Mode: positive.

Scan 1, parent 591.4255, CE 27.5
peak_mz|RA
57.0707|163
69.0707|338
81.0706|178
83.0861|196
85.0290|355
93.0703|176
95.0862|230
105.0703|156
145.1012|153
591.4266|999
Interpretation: Assigned ions: 95.0862 C7H11+, 85.0290 C4H5O2+, 83.0861 C6H11+, 69.0707 C5H9+. The ion is C35H59O7+.

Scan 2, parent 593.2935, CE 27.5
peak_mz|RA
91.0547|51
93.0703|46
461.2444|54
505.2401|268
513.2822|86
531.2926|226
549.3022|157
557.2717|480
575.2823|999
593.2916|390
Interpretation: Unknown.

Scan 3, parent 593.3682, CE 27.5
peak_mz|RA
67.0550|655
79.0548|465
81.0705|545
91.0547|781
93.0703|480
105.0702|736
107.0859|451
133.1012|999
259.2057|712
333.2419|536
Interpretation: Main product ions: 259.2057 C18H27O+, 133.1012 C10H13+, 105.0702 C8H9+, 91.0547 C7H7+, 81.0705 C6H9+, 67.0550 C5H7+. Ion C33H53O9+, likely [M+H]+ of C33H52O9; structure open.

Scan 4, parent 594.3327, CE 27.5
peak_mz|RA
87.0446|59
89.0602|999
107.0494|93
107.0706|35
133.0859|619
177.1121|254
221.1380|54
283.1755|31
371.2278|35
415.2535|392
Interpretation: Assigned ions: 177.1121 C8H17O4+, 133.0859 C6H13O3+, 107.0494 C7H7O+, 89.0602 C4H9O2+, 87.0446 C4H7O2+. Ion C24H52NO15+, likely [M+NH4]+ of C24H48O15; structure open.
Structure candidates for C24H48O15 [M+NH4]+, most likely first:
- 0.21 OCCOCCOCCOCCOCCOCCOCCOCCOCCOC1OC(CO)C(O)C(O)C1O (in silico)
- 0.79 other

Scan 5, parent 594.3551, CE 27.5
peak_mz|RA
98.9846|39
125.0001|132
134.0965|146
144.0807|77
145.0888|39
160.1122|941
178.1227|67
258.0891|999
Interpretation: Assigned ions: 258.0891 C11H17NO4P+, 160.1122 C11H14N+. Formula only (level 4): C32H52NO7P, [M+H]+.

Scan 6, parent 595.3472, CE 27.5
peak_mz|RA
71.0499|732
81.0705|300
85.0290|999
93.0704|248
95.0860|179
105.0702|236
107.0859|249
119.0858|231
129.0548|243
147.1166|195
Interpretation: Assigned ions: 107.0859 C8H11+, 85.0290 C4H5O2+, 81.0705 C6H9+, 71.0499 C4H7O+. The ion is C32H51O10+.

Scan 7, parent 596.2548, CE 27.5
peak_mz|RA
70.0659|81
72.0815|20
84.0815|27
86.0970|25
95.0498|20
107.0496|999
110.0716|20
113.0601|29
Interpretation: Best ion formula, uncertain: C25H42NO15+.

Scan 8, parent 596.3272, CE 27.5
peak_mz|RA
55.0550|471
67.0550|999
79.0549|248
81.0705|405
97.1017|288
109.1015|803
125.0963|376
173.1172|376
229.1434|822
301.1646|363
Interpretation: Fragment formulas: 229.1434 C12H21O4+, 67.0550 C5H7+. Ion C27H50NO13+, likely [M+NH4]+ of C27H46O13; structure open.

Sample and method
Study organism: Cucurbita moschata
Acquired on: Q Exactive
Dataset: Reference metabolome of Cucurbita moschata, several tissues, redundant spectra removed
